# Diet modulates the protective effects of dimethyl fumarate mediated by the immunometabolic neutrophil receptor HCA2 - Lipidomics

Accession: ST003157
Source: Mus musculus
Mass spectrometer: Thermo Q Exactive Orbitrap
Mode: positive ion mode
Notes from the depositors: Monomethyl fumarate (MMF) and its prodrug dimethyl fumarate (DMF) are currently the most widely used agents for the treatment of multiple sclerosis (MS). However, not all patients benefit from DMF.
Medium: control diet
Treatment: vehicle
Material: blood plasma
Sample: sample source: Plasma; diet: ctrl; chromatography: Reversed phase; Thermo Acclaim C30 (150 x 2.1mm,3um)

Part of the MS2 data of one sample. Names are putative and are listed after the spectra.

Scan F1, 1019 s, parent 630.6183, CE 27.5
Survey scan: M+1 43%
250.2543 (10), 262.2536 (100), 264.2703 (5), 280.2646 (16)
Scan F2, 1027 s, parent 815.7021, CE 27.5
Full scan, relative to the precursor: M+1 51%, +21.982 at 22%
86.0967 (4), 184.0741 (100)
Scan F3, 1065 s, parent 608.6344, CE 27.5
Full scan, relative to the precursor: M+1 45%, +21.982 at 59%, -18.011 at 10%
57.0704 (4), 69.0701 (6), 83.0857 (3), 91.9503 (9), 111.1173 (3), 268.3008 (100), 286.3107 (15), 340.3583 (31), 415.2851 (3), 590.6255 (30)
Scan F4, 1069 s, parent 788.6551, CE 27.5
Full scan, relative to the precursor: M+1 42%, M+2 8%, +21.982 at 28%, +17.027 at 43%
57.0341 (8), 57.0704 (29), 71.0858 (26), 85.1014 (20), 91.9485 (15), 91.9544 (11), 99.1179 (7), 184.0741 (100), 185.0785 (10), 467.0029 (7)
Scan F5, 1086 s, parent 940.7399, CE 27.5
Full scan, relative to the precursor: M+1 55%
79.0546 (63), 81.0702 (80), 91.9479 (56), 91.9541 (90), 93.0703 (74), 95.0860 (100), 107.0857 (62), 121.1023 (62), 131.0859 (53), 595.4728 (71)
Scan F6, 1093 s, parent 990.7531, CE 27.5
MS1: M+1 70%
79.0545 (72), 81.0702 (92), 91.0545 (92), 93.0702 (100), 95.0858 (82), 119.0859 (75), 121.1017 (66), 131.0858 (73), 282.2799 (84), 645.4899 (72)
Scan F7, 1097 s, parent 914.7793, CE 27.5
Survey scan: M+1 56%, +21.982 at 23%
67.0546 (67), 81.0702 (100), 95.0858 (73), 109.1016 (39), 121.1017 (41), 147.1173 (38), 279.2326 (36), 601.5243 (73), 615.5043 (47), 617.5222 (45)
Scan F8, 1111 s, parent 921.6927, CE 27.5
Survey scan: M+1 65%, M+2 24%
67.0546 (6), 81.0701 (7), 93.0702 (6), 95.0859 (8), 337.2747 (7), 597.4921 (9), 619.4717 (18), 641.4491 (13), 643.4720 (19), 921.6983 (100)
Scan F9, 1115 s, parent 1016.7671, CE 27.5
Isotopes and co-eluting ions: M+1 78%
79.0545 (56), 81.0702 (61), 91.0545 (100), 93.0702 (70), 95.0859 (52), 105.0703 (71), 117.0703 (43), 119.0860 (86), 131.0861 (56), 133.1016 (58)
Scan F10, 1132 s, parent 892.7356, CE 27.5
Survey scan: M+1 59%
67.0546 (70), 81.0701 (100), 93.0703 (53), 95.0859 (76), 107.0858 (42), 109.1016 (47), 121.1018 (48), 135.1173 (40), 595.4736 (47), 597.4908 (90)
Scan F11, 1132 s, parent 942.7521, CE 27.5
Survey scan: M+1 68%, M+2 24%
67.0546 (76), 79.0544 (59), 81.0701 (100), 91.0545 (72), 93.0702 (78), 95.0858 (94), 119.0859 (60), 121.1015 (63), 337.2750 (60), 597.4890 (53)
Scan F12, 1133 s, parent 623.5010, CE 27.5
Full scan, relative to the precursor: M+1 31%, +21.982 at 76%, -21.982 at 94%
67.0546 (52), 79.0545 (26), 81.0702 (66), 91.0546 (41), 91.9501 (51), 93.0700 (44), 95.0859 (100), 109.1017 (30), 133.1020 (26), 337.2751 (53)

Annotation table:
F1 (630.6183): Composition C42H80NO2+; not identified further. Likely class: Fatty Acyls. (p = 1.00).
Assigned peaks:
  280.2646: C18H34NO+
  264.2703: C18H34N+
  262.2536: C18H32N+
  250.2543: C17H32N+
F2 (815.7021): Lipid SM 42:1;O2 (C47H95N2O6P, [M+H]+); chains and positions are not fixed. (p = 0.94).
Assigned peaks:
  184.0741: C5H15NO4P+
F3 (608.6344): C40H82NO2+; most likely C40H81NO2 as [M+H]+. No structure assigned. (p = 0.84).
Chance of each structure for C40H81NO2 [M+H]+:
  N-[(2S,3R)-3-hydroxyoctadecan-2-yl]docosanamide, CCCCCCCCCCCCCCCCCCCCCC(=O)NC(C)C(O)CCCCCCCCCCCCCCC: 0.30
  not listed: 0.70
Assigned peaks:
  590.6255: C40H80NO+
  340.3583: C22H46NO+
  286.3107: C18H40NO+
  268.3008: C18H38N+
  69.0701: C5H9+
F4 (788.6551): Lipid: PC O-37:1 (C45H90NO7P, [M+H]+).
Assigned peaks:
  184.0741: C5H15NO4P+
  99.1179: C7H15+
  85.1014: C6H13+
  71.0858: C5H11+
  57.0704: C4H9+
  57.0341: C3H5O+
F5 (940.7399): Best ion formula, uncertain: C61H98NO6+.
Assigned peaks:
  595.4728: C39H63O4+
  131.0859: C10H11+
  121.1023: C9H13+
  107.0857: C8H11+
  95.0860: C7H11+
  93.0703: C7H9+
  81.0702: C6H9+
  79.0546: C6H7+
F6 (990.7531): Composition C65H100NO6+; not identified further. Likely class: Glycerolipids. (p = 0.99).
Assigned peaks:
  645.4899: C43H65O4+
  282.2799: C18H36NO+
  131.0858: C10H11+
  121.1017: C9H13+
  119.0859: C9H11+
  95.0858: C7H11+
  93.0702: C7H9+
  91.0545: C7H7+
  81.0702: C6H9+
  79.0545: C6H7+
F7 (914.7793): Composition C57H104NO7+; not identified further. (p = 0.96).
Assigned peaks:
  615.5043: C39H67O5+
  601.5243: C39H69O4+
  279.2326: C18H31O2+
  147.1173: C11H15+
  121.1017: C9H13+
  109.1016: C8H13+
  95.0858: C7H11+
  81.0702: C6H9+
  67.0546: C5H7+
F8 (921.6927): Best ion formula, uncertain: C59H94NaO6+.
Assigned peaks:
  921.6983: precursor
  597.4921: C39H65O4+
  95.0859: C7H11+
  93.0702: C7H9+
  81.0701: C6H9+
  67.0546: C5H7+
F9 (1016.7671): C67H102NO6+; most likely C67H98O6 as [M+NH4]+. No structure assigned. Likely class: Glycerolipids.
Assigned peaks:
  133.1016: C10H13+
  131.0861: C10H11+
  119.0860: C9H11+
  117.0703: C9H9+
  105.0703: C8H9+
  95.0859: C7H11+
  93.0702: C7H9+
  91.0545: C7H7+
  81.0702: C6H9+
  79.0545: C6H7+
F10 (892.7356): Composition C57H98NO6+; not identified further. Likely class: Glycerolipids. (p = 1.00).
Assigned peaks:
  597.4908: C39H65O4+
  595.4736: C39H63O4+
  135.1173: C10H15+
  121.1018: C9H13+
  109.1016: C8H13+
  107.0858: C8H11+
  95.0859: C7H11+
  93.0703: C7H9+
  81.0701: C6H9+
  67.0546: C5H7+
F11 (942.7521): Lipid: TG 58:11 (C61H96O6, [M+NH4]+).
Assigned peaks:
  597.4890: C39H65O4+
  337.2750: C21H37O3+
  121.1015: C9H13+
  119.0859: C9H11+
  95.0858: C7H11+
  93.0702: C7H9+
  91.0545: C7H7+
  81.0701: C6H9+
  79.0544: C6H7+
  67.0546: C5H7+
F12 (623.5010): Composition C39H68NaO4+; not identified further. This ion alone may not settle the call.
Assigned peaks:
  337.2751: C21H37O3+
  133.1020: C10H13+
  109.1017: C8H13+
  95.0859: C7H11+
  93.0700: C7H9+
  91.0546: C7H7+
  81.0702: C6H9+
  79.0545: C6H7+
  67.0546: C5H7+
